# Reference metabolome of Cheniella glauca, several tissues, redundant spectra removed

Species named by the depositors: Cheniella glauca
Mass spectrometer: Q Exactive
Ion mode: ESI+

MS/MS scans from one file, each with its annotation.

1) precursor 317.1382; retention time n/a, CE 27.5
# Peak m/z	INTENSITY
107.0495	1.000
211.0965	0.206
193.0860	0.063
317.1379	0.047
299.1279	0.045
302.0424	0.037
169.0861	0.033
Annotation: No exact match. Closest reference: 1-(2,6-dimethoxyphenyl)-3-(4-hydroxyphenyl)propan-1-one, COc1cccc(OC)c1C(=O)CCc1ccc(O)cc1 ([M+H]+ 287.1278), shifted by +30.0106 (+CH2O). Formula C18H20O5, [M+H]+. The scaffold is a hypothesis.
Fragment ions: 317.1379: C18H21O5+ precursor; 299.1279: C18H19O4+ (loss of H2O); 211.0965: C11H15O4+; 193.0860: C11H13O3+; 169.0861: C9H13O3+; 107.0495: C7H7O+

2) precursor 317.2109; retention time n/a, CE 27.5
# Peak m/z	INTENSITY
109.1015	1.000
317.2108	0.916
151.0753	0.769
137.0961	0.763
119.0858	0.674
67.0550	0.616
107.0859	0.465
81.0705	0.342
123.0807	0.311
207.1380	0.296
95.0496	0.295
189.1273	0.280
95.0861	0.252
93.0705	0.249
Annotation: The ion is C20H29O3+. Confidence 1.00.
Fragment ions: 317.2108: C20H29O3+ precursor; 207.1380: C13H19O2+; 189.1273: C13H17O+; 151.0753: C9H11O2+; 137.0961: C9H13O+; 123.0807: C8H11O+; 119.0858: C9H11+; 109.1015: C8H13+; 107.0859: C8H11+; 95.0861: C7H11+; 95.0496: C6H7O+; 93.0705: C7H9+; 81.0705: C6H9+; 67.0550: C5H7+

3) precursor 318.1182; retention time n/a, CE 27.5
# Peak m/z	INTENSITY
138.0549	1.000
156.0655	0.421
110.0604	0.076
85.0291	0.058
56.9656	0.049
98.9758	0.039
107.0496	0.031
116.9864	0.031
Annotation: Likely formula C13H19NO8 ([M+H]+, ion C13H20NO8+). Confidence 0.97.
Possible structures for C13H19NO8 [M+H]+ (probability): CC1=CC(=O)N(CCOC2OC(CO)C(O)C(O)C2O)C1=O (in silico) 0.15; none of these 0.85
Fragment ions: 156.0655: C7H10NO3+; 138.0549: C7H8NO2+; 110.0604: C6H8NO+; 85.0291: C4H5O2+

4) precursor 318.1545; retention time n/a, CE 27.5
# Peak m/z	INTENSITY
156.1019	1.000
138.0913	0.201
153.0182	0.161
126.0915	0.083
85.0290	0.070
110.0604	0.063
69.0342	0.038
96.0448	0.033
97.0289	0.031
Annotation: Likely formula C14H23NO7 ([M+H]+, ion C14H24NO7+). Confidence 0.97.
Fragment ions: 156.1019: C8H14NO2+; 153.0182: C7H5O4+; 138.0913: C8H12NO+; 126.0915: C7H12NO+; 110.0604: C6H8NO+; 85.0290: C4H5O2+

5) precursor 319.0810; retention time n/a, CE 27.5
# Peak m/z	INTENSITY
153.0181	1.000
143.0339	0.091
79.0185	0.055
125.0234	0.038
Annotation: Likely formula C16H14O7 ([M+H]+, ion C16H15O7+). Confidence 0.92.
Fragment ions: 153.0181: C7H5O4+; 143.0339: C6H7O4+; 79.0185: C5H3O+

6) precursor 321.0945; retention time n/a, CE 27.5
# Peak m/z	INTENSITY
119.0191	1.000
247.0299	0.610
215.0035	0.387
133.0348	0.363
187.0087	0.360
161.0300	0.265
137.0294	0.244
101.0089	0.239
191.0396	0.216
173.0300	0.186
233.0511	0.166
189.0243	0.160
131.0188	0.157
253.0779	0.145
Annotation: No annotation.

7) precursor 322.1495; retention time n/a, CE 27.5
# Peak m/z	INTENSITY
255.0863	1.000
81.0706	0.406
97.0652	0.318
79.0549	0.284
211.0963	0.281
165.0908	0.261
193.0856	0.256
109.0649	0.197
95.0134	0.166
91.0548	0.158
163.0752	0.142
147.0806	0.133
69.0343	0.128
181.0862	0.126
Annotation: Likely formula C13H20O8 ([M+NH4]+, ion C13H24NO8+). Confidence 0.99.
Fragment ions: 255.0863: C12H15O6+ (loss of CH9NO2); 211.0963: C11H15O4+; 193.0856: C11H13O3+; 181.0862: C10H13O3+; 165.0908: C10H13O2+; 163.0752: C10H11O2+; 147.0806: C10H11O+; 109.0649: C7H9O+; 97.0652: C6H9O+; 95.0134: C5H3O2+; 91.0548: C7H7+; 81.0706: C6H9+; 79.0549: C6H7+; 69.0343: C4H5O+

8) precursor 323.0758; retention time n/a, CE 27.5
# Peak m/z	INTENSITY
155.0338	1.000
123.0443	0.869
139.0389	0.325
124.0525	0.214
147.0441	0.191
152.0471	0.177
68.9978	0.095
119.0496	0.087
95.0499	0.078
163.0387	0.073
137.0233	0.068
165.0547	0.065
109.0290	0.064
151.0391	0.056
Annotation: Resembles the [M+H]+ spectrum of epicatechin (Oc1cc(O)c2c(c1)OC(c1ccc(O)c(O)c1)C(O)C2, m/z 291.0863); the precursor differs by +O2. Formula C15H14O8, [M+H]+. Treat the relationship as a lead only.
Fragment ions: 165.0547: C9H9O3+; 163.0387: C9H7O3+; 155.0338: C7H7O4+; 151.0391: C8H7O3+; 147.0441: C9H7O2+; 139.0389: C7H7O3+; 137.0233: C7H5O3+; 123.0443: C7H7O2+; 119.0496: C8H7O+; 109.0290: C6H5O2+; 95.0499: C6H7O+; 68.9978: C3HO2+

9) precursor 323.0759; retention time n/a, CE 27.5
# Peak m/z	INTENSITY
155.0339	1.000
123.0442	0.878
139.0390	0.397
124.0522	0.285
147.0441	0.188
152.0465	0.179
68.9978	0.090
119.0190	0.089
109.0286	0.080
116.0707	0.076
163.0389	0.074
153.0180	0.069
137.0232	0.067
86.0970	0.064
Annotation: Likely formula C15H14O8 ([M+H]+, ion C15H15O8+). Confidence 0.98.
Fragment ions: 163.0389: C9H7O3+; 155.0339: C7H7O4+; 153.0180: C7H5O4+; 152.0465: C8H8O3+•; 147.0441: C9H7O2+; 139.0390: C7H7O3+; 137.0232: C7H5O3+; 124.0522: C7H8O2+•; 123.0442: C7H7O2+; 109.0286: C6H5O2+; 68.9978: C3HO2+

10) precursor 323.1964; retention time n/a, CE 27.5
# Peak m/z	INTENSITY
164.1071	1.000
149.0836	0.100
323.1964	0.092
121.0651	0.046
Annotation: Likely formula C17H26N2O4 ([M+H]+, ion C17H27N2O4+). Confidence 0.99.
Possible structures for C17H26N2O4 [M+H]+ (probability): CC(C)CC(NC(=O)C(Cc1ccc(O)cc1)N(C)C)C(=O)O (in silico) 0.21; CCC(C)C(NC(=O)C(Cc1ccc(O)cc1)N(C)C)C(=O)O (in silico) 0.04; none of these 0.75
Fragment ions: 323.1964: C17H27N2O4+ precursor; 164.1071: C10H14NO+; 149.0836: C9H11NO+•; 121.0651: C8H9O+

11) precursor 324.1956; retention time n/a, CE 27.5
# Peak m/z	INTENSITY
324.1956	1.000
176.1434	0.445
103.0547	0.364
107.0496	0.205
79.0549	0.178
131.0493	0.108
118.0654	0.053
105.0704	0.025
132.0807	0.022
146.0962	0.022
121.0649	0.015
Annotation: The ion is C21H26NO2+. Confidence 0.99.
Fragment ions: 324.1956: C21H26NO2+ precursor; 176.1434: C12H18N+; 146.0962: C10H12N+; 132.0807: C9H10N+; 131.0493: C9H7O+; 118.0654: C8H8N+; 107.0496: C7H7O+; 105.0704: C8H9+; 103.0547: C8H7+; 79.0549: C6H7+

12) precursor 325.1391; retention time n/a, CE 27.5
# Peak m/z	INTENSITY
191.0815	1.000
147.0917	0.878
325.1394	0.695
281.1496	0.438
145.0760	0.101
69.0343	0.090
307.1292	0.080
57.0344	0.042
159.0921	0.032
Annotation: Likely formula C15H20N2O6 ([M+H]+, ion C15H21N2O6+). Confidence 0.74.
Possible structures for C15H20N2O6 [M+H]+ (probability): Quinoxalinedione + 2Methyl +, Cc1cc2[nH]c(=O)c(=O)n(CC(O)C(O)C(O)CO)c2cc1C 0.20; Cc1cc2nc(C(=O)O)n(CC(O)C(O)C(O)CO)c2cc1C (in silico) 0.16; none of these 0.64
Fragment ions: 325.1394: C15H21N2O6+ precursor; 307.1292: C15H19N2O5+ (loss of H2O); 281.1496: C14H21N2O4+ (loss of CO2); 191.0815: C10H11N2O2+; 147.0917: C9H11N2+; 145.0760: C9H9N2+; 69.0343: C4H5O+; 57.0344: C3H5O+

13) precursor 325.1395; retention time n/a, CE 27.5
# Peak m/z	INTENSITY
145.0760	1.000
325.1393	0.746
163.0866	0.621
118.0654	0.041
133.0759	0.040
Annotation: Likely formula C15H20N2O6 ([M+H]+, ion C15H21N2O6+). Confidence 0.99.
Possible structures for C15H20N2O6 [M+H]+ (probability): Cc1ccc2nc(COC3OC(CO)C(O)C(O)C3O)[nH]c2c1 (in silico) 0.14; none of these 0.86
Fragment ions: 325.1393: C15H21N2O6+ precursor; 163.0866: C9H11N2O+; 145.0760: C9H9N2+; 133.0759: C8H9N2+; 118.0654: C8H8N+

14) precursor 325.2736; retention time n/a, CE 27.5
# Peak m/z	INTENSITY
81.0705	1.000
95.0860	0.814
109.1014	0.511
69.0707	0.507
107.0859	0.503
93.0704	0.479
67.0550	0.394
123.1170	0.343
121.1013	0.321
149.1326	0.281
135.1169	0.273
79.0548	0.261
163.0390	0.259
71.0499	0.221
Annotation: The ion is C20H37O3+. Confidence 1.00.
Fragment ions: 149.1326: C11H17+; 135.1169: C10H15+; 123.1170: C9H15+; 121.1013: C9H13+; 109.1014: C8H13+; 107.0859: C8H11+; 95.0860: C7H11+; 93.0704: C7H9+; 81.0705: C6H9+; 79.0548: C6H7+; 71.0499: C4H7O+; 69.0707: C5H9+; 67.0550: C5H7+

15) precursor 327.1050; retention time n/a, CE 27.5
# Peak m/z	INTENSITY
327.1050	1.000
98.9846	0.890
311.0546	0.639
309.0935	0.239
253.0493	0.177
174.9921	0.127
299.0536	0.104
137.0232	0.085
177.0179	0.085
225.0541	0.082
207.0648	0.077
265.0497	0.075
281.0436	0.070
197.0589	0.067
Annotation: Unassigned.

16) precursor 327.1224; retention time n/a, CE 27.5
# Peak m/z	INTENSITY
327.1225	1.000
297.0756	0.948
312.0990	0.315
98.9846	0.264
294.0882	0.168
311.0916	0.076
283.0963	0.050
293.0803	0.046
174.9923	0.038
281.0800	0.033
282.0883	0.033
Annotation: Likely formula C19H18O5 ([M+H]+, ion C19H19O5+). Confidence 0.95.
Fragment ions: 327.1225: C19H19O5+ precursor; 312.0990: C18H16O5+•; 311.0916: C18H15O5+ (loss of CH4); 297.0756: C17H13O5+ (loss of C2H6); 294.0882: C18H14O4+•; 293.0803: C18H13O4+ (loss of CH6O); 283.0963: C17H15O4+ (loss of C2H4O)

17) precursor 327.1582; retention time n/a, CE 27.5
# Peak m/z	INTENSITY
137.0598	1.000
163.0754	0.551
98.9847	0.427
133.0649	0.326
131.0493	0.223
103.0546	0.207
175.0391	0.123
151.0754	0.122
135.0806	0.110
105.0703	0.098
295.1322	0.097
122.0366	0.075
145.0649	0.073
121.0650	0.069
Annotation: The ion is C20H23O4+. Confidence 1.00.
Possible structures (probability): Secoisolariciresinol, COc1cc(CC(CO)C(CO)Cc2ccc(O)c(OC)c2)ccc1O as [M+H-2H2O]+ 0.30; COc1ccc2c(c1)CC(C1COc3ccc(OC)cc3C1)CO2 as [M+H]+ 0.03; none of these 0.67
Fragment ions: 295.1322: C19H19O3+ (loss of CH4O); 175.0391: C10H7O3+; 163.0754: C10H11O2+; 151.0754: C9H11O2+; 145.0649: C10H9O+; 137.0598: C8H9O2+; 135.0806: C9H11O+; 133.0649: C9H9O+; 131.0493: C9H7O+; 121.0650: C8H9O+; 105.0703: C8H9+; 103.0546: C8H7+

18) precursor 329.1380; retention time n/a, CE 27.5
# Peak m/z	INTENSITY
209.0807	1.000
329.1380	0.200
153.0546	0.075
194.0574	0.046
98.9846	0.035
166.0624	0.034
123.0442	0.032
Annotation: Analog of 7-hydroxy-2-(4-hydroxyphenyl)-5-methoxy-2,3-dihydro-4h-chromen-4-one (COc1cc(O)cc2c1C(=O)CC(c1ccc(O)cc1)O2); mass difference +42.0470, +C3H6. Ion C19H21O5+, neutral C19H20O5. The scaffold is a hypothesis.
Fragment ions: 329.1380: C19H21O5+ precursor; 209.0807: C11H13O4+; 123.0442: C7H7O2+

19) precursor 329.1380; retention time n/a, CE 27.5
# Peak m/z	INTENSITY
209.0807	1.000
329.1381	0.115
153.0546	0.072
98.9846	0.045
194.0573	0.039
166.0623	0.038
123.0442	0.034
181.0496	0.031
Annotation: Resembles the [M+H]+ spectrum of 7-hydroxy-2-(4-hydroxyphenyl)-5-methoxy-2,3-dihydro-4h-chromen-4-one (COc1cc(O)cc2c1C(=O)CC(c1ccc(O)cc1)O2, m/z 287.0914); the precursor differs by +C3H6. That gives C19H20O5 ([M+H]+). The link is tentative.
Fragment ions: 329.1381: C19H21O5+ precursor; 209.0807: C11H13O4+; 123.0442: C7H7O2+

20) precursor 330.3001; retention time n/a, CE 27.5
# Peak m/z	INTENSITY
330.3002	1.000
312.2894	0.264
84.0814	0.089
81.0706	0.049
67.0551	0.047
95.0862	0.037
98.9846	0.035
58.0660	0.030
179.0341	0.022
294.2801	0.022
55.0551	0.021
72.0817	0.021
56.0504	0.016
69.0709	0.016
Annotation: Likely formula C19H39NO3 ([M+H]+, ion C19H40NO3+). Confidence 0.93.
Fragment ions: 330.3002: C19H40NO3+ precursor; 312.2894: C19H38NO2+ (loss of H2O); 294.2801: C19H36NO+ (loss of 2 H2O); 95.0862: C7H11+; 84.0814: C5H10N+; 81.0706: C6H9+; 72.0817: C4H10N+; 69.0709: C5H9+; 67.0551: C5H7+; 58.0660: C3H8N+; 56.0504: C3H6N+; 55.0551: C4H7+

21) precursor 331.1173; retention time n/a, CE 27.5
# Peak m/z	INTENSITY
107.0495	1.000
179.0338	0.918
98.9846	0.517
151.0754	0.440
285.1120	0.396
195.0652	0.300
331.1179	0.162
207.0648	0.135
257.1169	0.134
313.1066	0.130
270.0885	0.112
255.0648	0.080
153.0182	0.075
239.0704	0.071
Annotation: Likely formula C18H18O6 ([M+H]+, ion C18H19O6+). Confidence 0.98.
Fragment ions: 331.1179: C18H19O6+ precursor; 313.1066: C18H17O5+ (loss of H2O); 285.1120: C17H17O4+ (loss of CH2O2); 270.0885: C16H14O4+•; 257.1169: C16H17O3+ (loss of C2H2O3); 255.0648: C15H11O4+ (loss of C3H8O2); 239.0704: C15H11O3+ (loss of C3H8O3); 207.0648: C11H11O4+; 195.0652: C10H11O4+; 179.0338: C9H7O4+; 153.0182: C7H5O4+; 151.0754: C9H11O2+; 107.0495: C7H7O+

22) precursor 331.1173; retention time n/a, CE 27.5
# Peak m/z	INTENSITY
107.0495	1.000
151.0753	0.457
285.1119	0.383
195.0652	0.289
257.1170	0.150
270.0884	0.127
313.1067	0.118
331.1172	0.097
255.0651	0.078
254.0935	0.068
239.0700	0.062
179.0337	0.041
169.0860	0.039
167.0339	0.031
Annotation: Likely formula C18H18O6 ([M+H]+, ion C18H19O6+). Confidence 0.99.
Fragment ions: 331.1172: C18H19O6+ precursor; 313.1067: C18H17O5+ (loss of H2O); 285.1119: C17H17O4+ (loss of CH2O2); 270.0884: C16H14O4+•; 257.1170: C16H17O3+ (loss of C2H2O3); 255.0651: C15H11O4+ (loss of C3H8O2); 239.0700: C15H11O3+ (loss of C3H8O3); 195.0652: C10H11O4+; 179.0337: C9H7O4+; 151.0753: C9H11O2+; 107.0495: C7H7O+

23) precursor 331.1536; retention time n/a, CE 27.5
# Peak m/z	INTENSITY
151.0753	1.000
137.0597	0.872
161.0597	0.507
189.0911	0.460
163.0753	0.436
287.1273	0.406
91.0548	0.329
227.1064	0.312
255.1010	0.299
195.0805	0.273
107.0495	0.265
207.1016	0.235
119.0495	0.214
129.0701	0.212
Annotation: The ion is C19H23O5+. Confidence 1.00.
Fragment ions: 287.1273: C17H19O4+ (loss of C2H4O); 255.1010: C16H15O3+ (loss of C3H8O2); 227.1064: C15H15O2+; 207.1016: C12H15O3+; 195.0805: C14H11O+; 189.0911: C12H13O2+; 163.0753: C10H11O2+; 161.0597: C10H9O2+; 151.0753: C9H11O2+; 137.0597: C8H9O2+; 129.0701: C10H9+; 119.0495: C8H7O+; 107.0495: C7H7O+; 91.0548: C7H7+

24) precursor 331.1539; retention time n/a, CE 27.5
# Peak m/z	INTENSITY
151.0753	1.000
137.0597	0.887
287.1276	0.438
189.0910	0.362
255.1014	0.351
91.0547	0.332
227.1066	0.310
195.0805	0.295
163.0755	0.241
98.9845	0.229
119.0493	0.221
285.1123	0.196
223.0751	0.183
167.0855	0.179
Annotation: The ion is C19H23O5+. Confidence 1.00.
Fragment ions: 287.1276: C17H19O4+ (loss of C2H4O); 285.1123: C17H17O4+ (loss of C2H6O); 255.1014: C16H15O3+ (loss of C3H8O2); 227.1066: C15H15O2+; 195.0805: C14H11O+; 189.0910: C12H13O2+; 167.0855: C13H11+; 163.0755: C10H11O2+; 151.0753: C9H11O2+; 137.0597: C8H9O2+; 119.0493: C8H7O+; 91.0547: C7H7+

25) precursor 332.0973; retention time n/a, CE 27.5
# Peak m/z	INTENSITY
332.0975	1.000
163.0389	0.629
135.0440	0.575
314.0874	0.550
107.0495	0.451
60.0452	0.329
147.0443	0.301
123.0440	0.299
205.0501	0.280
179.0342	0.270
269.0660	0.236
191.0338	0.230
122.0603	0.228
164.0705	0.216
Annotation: Likely formula C13H17NO9 ([M+H]+, ion C13H18NO9+). Confidence 0.78.
Fragment ions: 332.0975: C13H18NO9+ precursor; 314.0874: C13H16NO8+ (loss of H2O); 269.0660: C12H13O7+ (loss of CH5NO2); 205.0501: C11H9O4+; 191.0338: C10H7O4+; 179.0342: C9H7O4+; 164.0705: C9H10NO2+; 163.0389: C9H7O3+; 147.0443: C9H7O2+; 135.0440: C8H7O2+; 123.0440: C7H7O2+; 122.0603: C7H8NO+; 107.0495: C7H7O+; 60.0452: C2H6NO+

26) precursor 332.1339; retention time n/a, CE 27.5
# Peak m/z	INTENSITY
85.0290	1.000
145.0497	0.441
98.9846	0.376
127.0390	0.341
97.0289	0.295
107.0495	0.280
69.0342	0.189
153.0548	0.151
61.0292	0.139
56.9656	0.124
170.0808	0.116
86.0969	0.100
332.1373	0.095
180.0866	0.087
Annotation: Likely formula C14H18O8 ([M+NH4]+, ion C14H22NO8+). Likely class: Organooxygen compounds. Confidence 0.97.
Possible structures for C14H18O8 [M+NH4]+ (probability): O=C(O)Cc1ccc(OC2OC(CO)C(O)C(O)C2O)cc1 0.11; O=C(Cc1ccc(O)cc1)OC1OC(CO)C(O)C(O)C1O (in silico) 0.05; none of these 0.84
Fragment ions: 332.1373: C14H22NO8+ precursor; 180.0866: C6H14NO5+; 170.0808: C8H12NO3+; 153.0548: C8H9O3+; 145.0497: C6H9O4+; 127.0390: C6H7O3+; 107.0495: C7H7O+; 97.0289: C5H5O2+; 85.0290: C4H5O2+; 69.0342: C4H5O+; 61.0292: C2H5O2+

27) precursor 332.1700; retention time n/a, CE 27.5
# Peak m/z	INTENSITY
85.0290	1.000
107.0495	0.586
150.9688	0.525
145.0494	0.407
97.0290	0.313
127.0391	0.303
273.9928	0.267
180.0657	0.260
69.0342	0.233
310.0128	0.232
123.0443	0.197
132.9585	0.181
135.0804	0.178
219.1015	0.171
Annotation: The ion is C15H26NO7+. Confidence 1.00.
Fragment ions: 219.1015: C13H15O3+; 180.0657: C9H10NO3+; 145.0494: C6H9O4+; 135.0804: C9H11O+; 127.0391: C6H7O3+; 123.0443: C7H7O2+; 107.0495: C7H7O+; 97.0290: C5H5O2+; 85.0290: C4H5O2+; 69.0342: C4H5O+

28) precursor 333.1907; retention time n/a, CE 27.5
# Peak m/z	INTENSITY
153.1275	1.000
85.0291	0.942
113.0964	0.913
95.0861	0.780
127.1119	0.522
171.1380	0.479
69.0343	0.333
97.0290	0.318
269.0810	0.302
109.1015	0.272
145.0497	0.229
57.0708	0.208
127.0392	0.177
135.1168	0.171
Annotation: The ion is C16H29O7+. Confidence 1.00.
Fragment ions: 171.1380: C10H19O2+; 153.1275: C10H17O+; 145.0497: C6H9O4+; 135.1168: C10H15+; 127.1119: C8H15O+; 127.0392: C6H7O3+; 113.0964: C7H13O+; 109.1015: C8H13+; 97.0290: C5H5O2+; 95.0861: C7H11+; 85.0291: C4H5O2+; 69.0343: C4H5O+; 57.0708: C4H9+

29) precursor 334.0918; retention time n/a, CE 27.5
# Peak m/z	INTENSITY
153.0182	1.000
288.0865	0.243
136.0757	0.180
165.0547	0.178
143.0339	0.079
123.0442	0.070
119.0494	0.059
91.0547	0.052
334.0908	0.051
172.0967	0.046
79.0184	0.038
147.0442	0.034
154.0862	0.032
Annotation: Likely formula C16H15NO7 ([M+H]+, ion C16H16NO7+). Confidence 0.98.
Possible structures for C16H15NO7 [M+H]+ (probability): NC(Cc1ccc(OC(=O)c2cc(O)c(O)c(O)c2)cc1)C(=O)O 0.19; O=C(NC(Cc1ccc(O)cc1)C(=O)O)c1cc(O)c(O)c(O)c1 0.12; NC(Cc1ccc(O)cc1)C(=O)OC(=O)c1cc(O)c(O)c(O)c1 0.04; O=C(NC(Cc1ccc(O)cc1)C(=O)O)c1ccc(O)c(O)c1O 0.03; none of these 0.62
Fragment ions: 334.0908: C16H16NO7+ precursor; 288.0865: C15H14NO5+ (loss of CH2O2); 165.0547: C9H9O3+; 153.0182: C7H5O4+; 143.0339: C6H7O4+; 136.0757: C8H10NO+; 123.0442: C7H7O2+; 119.0494: C8H7O+; 91.0547: C7H7+

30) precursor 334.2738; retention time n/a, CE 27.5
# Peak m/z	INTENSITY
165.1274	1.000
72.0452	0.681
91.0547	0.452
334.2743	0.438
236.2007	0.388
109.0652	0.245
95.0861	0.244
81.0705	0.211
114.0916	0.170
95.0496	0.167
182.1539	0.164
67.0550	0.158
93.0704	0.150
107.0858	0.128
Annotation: The ion is C21H36NO2+. Confidence 0.97.
Fragment ions: 334.2743: C21H36NO2+ precursor; 236.2007: C15H26NO+ (loss of C6H10O); 182.1539: C11H20NO+; 165.1274: C11H17O+; 114.0916: C6H12NO+; 109.0652: C7H9O+; 107.0858: C8H11+; 95.0861: C7H11+; 95.0496: C6H7O+; 93.0704: C7H9+; 91.0547: C7H7+; 81.0705: C6H9+; 72.0452: C3H6NO+; 67.0550: C5H7+
